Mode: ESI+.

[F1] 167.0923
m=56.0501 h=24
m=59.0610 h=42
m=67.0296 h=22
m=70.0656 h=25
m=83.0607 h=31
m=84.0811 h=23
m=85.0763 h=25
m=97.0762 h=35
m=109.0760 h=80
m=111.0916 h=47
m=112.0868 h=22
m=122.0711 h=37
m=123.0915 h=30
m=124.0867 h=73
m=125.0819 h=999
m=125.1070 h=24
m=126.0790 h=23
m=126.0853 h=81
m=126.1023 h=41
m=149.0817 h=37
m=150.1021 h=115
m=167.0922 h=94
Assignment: The ion is C7H11N4O+. Class: Organonitrogen compounds. (p = 0.98). RT 8.1 min.
Peak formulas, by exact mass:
- 167.0922: C7H11N4O+ precursor
- 125.0819: C5H9N4+ (loss of C2H2O)
- 124.0867: C6H10N3+ (loss of HNCO)
- 111.0916: C6H11N2+ (loss of CN2O)
- 109.0760: C6H9N2+ (loss of CH2N2O)
- 59.0610: C2H7N2+

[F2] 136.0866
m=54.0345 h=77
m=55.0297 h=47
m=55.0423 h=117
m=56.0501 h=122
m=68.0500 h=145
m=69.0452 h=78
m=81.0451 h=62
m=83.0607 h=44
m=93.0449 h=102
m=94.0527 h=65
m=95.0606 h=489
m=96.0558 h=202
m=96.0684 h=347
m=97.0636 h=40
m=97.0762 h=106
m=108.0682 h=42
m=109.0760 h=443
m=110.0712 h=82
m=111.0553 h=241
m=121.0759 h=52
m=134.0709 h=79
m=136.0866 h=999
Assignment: The ion is C7H10N3+. (p = 0.94). RT 8.1 min.
Peak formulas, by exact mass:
- 136.0866: C7H10N3+ precursor
- 110.0712: C5H8N3+ (loss of C2H2)
- 109.0760: C6H9N2+ (loss of HCN)
- 97.0762: C5H9N2+ (loss of C2HN)
- 96.0558: C4H6N3+ (loss of C3H4)
- 95.0606: C5H7N2+ (loss of C2H3N)
- 94.0527: C5H6N2+•
- 93.0449: C5H5N2+ (loss of C2H5N)
- 83.0607: C4H7N2+ (loss of C3H3N)
- 81.0451: C4H5N2+ (loss of C3H5N)
- 69.0452: C3H5N2+ (loss of C4H5N)
- 68.0500: C4H6N+ (loss of C3H4N2)
- 56.0501: C3H6N+ (loss of C4H4N2)
- 55.0297: C2H3N2+ (loss of C5H7N)
- 54.0345: C3H4N+ (loss of C4H6N2)

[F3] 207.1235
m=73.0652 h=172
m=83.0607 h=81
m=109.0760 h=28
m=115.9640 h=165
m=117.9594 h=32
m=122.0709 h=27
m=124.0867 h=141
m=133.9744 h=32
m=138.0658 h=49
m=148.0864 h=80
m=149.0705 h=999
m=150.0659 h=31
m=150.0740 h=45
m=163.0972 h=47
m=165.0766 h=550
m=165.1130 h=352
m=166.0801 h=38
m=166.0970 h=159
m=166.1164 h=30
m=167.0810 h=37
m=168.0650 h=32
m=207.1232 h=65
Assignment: Ion formula probably C10H15N4O+. (p = 0.88). RT 8.2 min.
Peak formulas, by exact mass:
- 207.1232: C10H15N4O+ precursor
- 166.0970: C8H12N3O+ (loss of C2H3N)
- 165.1130: C8H13N4+ (loss of C2H2O)
- 165.0766: C7H9N4O+ (loss of C3H6)
- 163.0972: C8H11N4+ (loss of C2H4O)
- 149.0705: C8H9N2O+ (loss of C2H6N2)
- 148.0864: C8H10N3+ (loss of C2H5NO)
- 138.0658: C6H8N3O+ (loss of C4H7N)
- 124.0867: C6H10N3+ (loss of C4H5NO)
- 83.0607: C4H7N2+
- 73.0652: C4H9O+

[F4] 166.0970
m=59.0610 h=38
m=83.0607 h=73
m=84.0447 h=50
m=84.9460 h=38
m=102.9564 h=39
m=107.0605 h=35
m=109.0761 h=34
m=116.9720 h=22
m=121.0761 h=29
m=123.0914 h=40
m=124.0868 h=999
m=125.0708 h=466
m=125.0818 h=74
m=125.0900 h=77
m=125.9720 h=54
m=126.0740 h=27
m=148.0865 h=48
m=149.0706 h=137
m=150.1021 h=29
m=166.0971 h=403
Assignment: The ion is C8H12N3O+. (p = 0.99). RT 8.2 min.
Peak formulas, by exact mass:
- 166.0971: C8H12N3O+ precursor
- 149.0706: C8H9N2O+ (loss of NH3)
- 148.0865: C8H10N3+ (loss of H2O)
- 125.0708: C6H9N2O+ (loss of C2H3N)
- 124.0868: C6H10N3+ (loss of C2H2O)
- 84.0447: C4H6NO+ (loss of C4H6N2)
- 83.0607: C4H7N2+ (loss of C4H5NO)

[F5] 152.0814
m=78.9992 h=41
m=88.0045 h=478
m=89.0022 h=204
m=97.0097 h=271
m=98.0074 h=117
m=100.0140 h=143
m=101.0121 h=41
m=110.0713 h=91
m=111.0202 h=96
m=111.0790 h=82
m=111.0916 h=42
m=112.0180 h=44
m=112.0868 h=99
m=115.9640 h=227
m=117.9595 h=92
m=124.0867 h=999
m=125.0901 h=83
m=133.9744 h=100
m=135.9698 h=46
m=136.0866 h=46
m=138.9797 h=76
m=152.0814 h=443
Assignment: The ion is C7H10N3O+. (p = 0.98). RT 8.3 min.
Candidates, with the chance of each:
- 1-Methyl-L-histidine, Cn1cnc(CC(N)C(=O)O)c1 as [M+H-H2O]+: 0.28
- N-Methylhistidine, CNC(Cc1cnc[nH]1)C(=O)O as [M+H-H2O]+: 0.08
- 3-methylhistidine, C[n+]1c[nH]cc1CC(N)C(=O)O as [M+H-H2O]+: 0.04
- something else: 0.60
Peak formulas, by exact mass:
- 152.0814: C7H10N3O+ precursor
- 124.0867: C6H10N3+ (loss of CO)
- 110.0713: C5H8N3+ (loss of C2H2O)

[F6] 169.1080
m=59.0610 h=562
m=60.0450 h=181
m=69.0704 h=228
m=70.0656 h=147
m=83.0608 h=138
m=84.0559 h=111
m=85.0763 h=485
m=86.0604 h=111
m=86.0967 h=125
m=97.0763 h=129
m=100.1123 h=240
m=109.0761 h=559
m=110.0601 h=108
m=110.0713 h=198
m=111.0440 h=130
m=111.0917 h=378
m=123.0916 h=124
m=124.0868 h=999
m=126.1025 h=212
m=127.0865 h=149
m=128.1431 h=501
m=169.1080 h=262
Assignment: The ion is C7H13N4O+. (p = 0.96). RT 8.3 min.
Peak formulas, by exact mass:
- 169.1080: C7H13N4O+ precursor
- 127.0865: C6H11N2O+ (loss of CH2N2)
- 126.1025: C6H12N3+ (loss of HNCO)
- 124.0868: C6H10N3+ (loss of CH3NO)
- 111.0917: C6H11N2+ (loss of CH2N2O)
- 110.0713: C5H8N3+ (loss of C2H5NO)
- 110.0601: C6H8NO+ (loss of CH5N3)
- 109.0761: C6H9N2+ (loss of CH4N2O)
- 97.0763: C5H9N2+ (loss of C2H4N2O)
- 86.0967: C5H12N+ (loss of C2HN3O)
- 86.0604: C4H8NO+ (loss of C3H5N3)
- 85.0763: C4H9N2+ (loss of C3H4N2O)
- 84.0559: C3H6N3+ (loss of C4H7NO)
- 83.0608: C4H7N2+ (loss of C3H6N2O)
- 70.0656: C4H8N+ (loss of C3H5N3O)
- 69.0704: C5H9+
- 60.0450: C2H6NO+
- 59.0610: C2H7N2+

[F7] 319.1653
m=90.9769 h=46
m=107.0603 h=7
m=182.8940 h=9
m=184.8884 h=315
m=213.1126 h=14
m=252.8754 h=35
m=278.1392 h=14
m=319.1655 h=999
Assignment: No confident match or formula. RT 8.3 min.

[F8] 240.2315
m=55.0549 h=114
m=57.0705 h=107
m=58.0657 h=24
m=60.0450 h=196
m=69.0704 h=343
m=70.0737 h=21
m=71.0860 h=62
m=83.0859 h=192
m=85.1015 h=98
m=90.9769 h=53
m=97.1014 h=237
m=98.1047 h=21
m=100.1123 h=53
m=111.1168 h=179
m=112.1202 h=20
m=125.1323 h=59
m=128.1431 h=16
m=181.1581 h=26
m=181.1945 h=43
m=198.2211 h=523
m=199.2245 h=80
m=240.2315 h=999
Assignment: The ion is C15H30NO+. (p = 1.00). RT 8.3 min.
Peak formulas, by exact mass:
- 240.2315: C15H30NO+ precursor
- 198.2211: C13H28N+ (loss of C2H2O)
- 181.1945: C13H25+ (loss of C2H5NO)
- 181.1581: C12H21O+ (loss of C3H9N)
- 125.1323: C9H17+
- 111.1168: C8H15+
- 100.1123: C6H14N+
- 97.1014: C7H13+
- 85.1015: C6H13+
- 83.0859: C6H11+
- 71.0860: C5H11+
- 69.0704: C5H9+
- 60.0450: C2H6NO+
- 58.0657: C3H8N+
- 57.0705: C4H9+
- 55.0549: C4H7+

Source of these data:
Sample origin: Homo sapiens
Mass spectrometer: Q Exactive
Study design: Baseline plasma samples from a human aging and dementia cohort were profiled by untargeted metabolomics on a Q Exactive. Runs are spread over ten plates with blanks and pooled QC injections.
Material: blood plasma
Title: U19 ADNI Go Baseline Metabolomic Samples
